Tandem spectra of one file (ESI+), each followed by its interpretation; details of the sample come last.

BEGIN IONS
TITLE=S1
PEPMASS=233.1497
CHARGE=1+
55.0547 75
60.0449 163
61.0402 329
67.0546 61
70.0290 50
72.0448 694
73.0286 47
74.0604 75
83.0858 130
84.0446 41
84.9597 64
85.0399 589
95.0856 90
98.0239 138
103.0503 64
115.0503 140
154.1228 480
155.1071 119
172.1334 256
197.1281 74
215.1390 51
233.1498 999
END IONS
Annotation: Ion formula C10H21N2O4+; adduct and structure open. Retention 99 s.
Peaks:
- 55.0547 = C4H7+ (C6H14N2O4 lost)
- 60.0449 = C2H6NO+ (C8H15NO3 lost)
- 67.0546 = C5H7+ (C5H14N2O4 lost)
- 70.0290 = C3H4NO+ (C7H17NO3 lost)
- 72.0448 = C3H6NO+ (C7H15NO3 lost)
- 73.0286 = C3H5O2+ (C7H16N2O2 lost)
- 74.0604 = C3H8NO+ (C7H13NO3 lost)
- 83.0858 = C6H11+ (C4H10N2O4 lost)
- 84.0446 = C4H6NO+ (C6H15NO3 lost)
- 85.0399 = C3H5N2O+ (C7H16O3 lost)
- 95.0856 = C7H11+ (C3H10N2O4 lost)
- 98.0239 = C4H4NO2+ (C6H17NO2 lost)
- 103.0503 = C3H7N2O2+ (C7H14O2 lost)
- 115.0503 = C4H7N2O2+ (C6H14O2 lost)
- 154.1228 = C9H16NO+ (CH5NO3 lost)
- 155.1071 = C9H15O2+ (CH6N2O2 lost)
- 172.1334 = C9H18NO2+ (CH3NO2 lost)
- 197.1281 = C10H17N2O2+ (2 H2O lost)
- 215.1390 = C10H19N2O3+ (H2O lost)
- 233.1498 = C10H21N2O4+ (precursor)

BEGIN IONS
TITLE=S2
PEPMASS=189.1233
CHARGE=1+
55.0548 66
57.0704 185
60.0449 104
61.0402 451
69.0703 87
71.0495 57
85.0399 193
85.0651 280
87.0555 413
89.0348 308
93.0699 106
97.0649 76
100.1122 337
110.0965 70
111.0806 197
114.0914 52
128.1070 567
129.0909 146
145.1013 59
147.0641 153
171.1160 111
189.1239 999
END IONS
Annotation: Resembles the [M+NH4]+ spectrum of prima-1 (O=C1C2CCN(CC2)C1(CO)CO, m/z 203.1390); the precursor differs by -CH2. Formula C8H13NO3, [M+NH4]+. Likely change: one CH2 fewer (demethylated form or lower homolog). Treat the relationship as a lead only. Retention 52 s.
Peaks:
- 55.0548 = C4H7+ (C4H10N2O3 lost)
- 57.0704 = C4H9+ (C4H8N2O3 lost)
- 60.0449 = C2H6NO+ (C6H11NO2 lost)
- 69.0703 = C5H9+ (C3H8N2O3 lost)
- 85.0399 = C3H5N2O+ (C5H12O2 lost)
- 85.0651 = C5H9O+ (C3H8N2O2 lost)
- 87.0555 = C3H7N2O+ (C5H10O2 lost)
- 89.0348 = C2H5N2O2+ (C6H12O lost)
- 93.0699 = C7H9+ (CH8N2O3 lost)
- 100.1122 = C6H14N+ (C2H3NO3 lost)
- 110.0965 = C7H12N+ (CH5NO3 lost)
- 111.0806 = C7H11O+ (CH6N2O2 lost)
- 128.1070 = C7H14NO+ (CH3NO2 lost)
- 129.0909 = C7H13O2+ (CH4N2O lost)
- 189.1239 = C8H17N2O3+ (precursor)

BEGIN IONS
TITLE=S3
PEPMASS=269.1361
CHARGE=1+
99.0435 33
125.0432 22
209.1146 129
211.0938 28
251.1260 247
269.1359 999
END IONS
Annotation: Ion formula C12H22NaO5+; adduct and structure open. Retention 99 s.
Peaks:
- 99.0435 = C5H7O2+ (C7H15NaO3 lost)
- 209.1146 = C10H18NaO3+ (C2H4O2 lost)
- 211.0938 = C9H16NaO4+ (C3H6O lost)
- 251.1260 = C12H20NaO4+ (H2O lost)
- 269.1359 = C12H22NaO5+ (precursor)

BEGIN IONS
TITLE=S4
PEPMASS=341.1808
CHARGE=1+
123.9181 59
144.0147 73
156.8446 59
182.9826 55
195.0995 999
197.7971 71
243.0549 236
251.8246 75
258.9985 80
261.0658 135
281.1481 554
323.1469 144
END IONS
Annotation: Unassigned. Retention 70 s.

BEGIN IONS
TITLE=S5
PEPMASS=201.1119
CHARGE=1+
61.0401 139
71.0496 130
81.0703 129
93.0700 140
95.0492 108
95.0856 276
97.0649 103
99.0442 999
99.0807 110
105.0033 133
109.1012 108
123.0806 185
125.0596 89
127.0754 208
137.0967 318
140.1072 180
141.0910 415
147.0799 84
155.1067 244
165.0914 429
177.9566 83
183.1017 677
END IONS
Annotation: Ion formula C10H17O4+; adduct and structure open. Retention 75 s.
Peaks:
- 71.0496 = C4H7O+ (C6H10O3 lost)
- 81.0703 = C6H9+ (C4H8O4 lost)
- 93.0700 = C7H9+ (C3H8O4 lost)
- 95.0492 = C6H7O+ (C4H10O3 lost)
- 95.0856 = C7H11+ (C3H6O4 lost)
- 97.0649 = C6H9O+ (C4H8O3 lost)
- 99.0442 = C5H7O2+ (C5H10O2 lost)
- 99.0807 = C6H11O+ (C4H6O3 lost)
- 109.1012 = C8H13+ (C2H4O4 lost)
- 123.0806 = C8H11O+ (C2H6O3 lost)
- 125.0596 = C7H9O2+ (C3H8O2 lost)
- 127.0754 = C7H11O2+ (C3H6O2 lost)
- 137.0967 = C9H13O+ (CH2O2 + H2O lost)
- 141.0910 = C8H13O2+ (C2H4O2 lost)
- 147.0799 = C10H11O+ (3 H2O lost)
- 155.1067 = C9H15O2+ (CH2O2 lost)
- 165.0914 = C10H13O2+ (2 H2O lost)
- 183.1017 = C10H15O3+ (H2O lost)

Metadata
Source: Homo sapiens
Instrument: Q Exactive
Extract: methanol-water (4:1)
Treatment: bacteriophage therapy with antibiotics
Material: saliva swab
Time: day 22
Method: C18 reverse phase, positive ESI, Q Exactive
Clinical group: Staphylococcus aureus device infection
Title: Bacteriophage
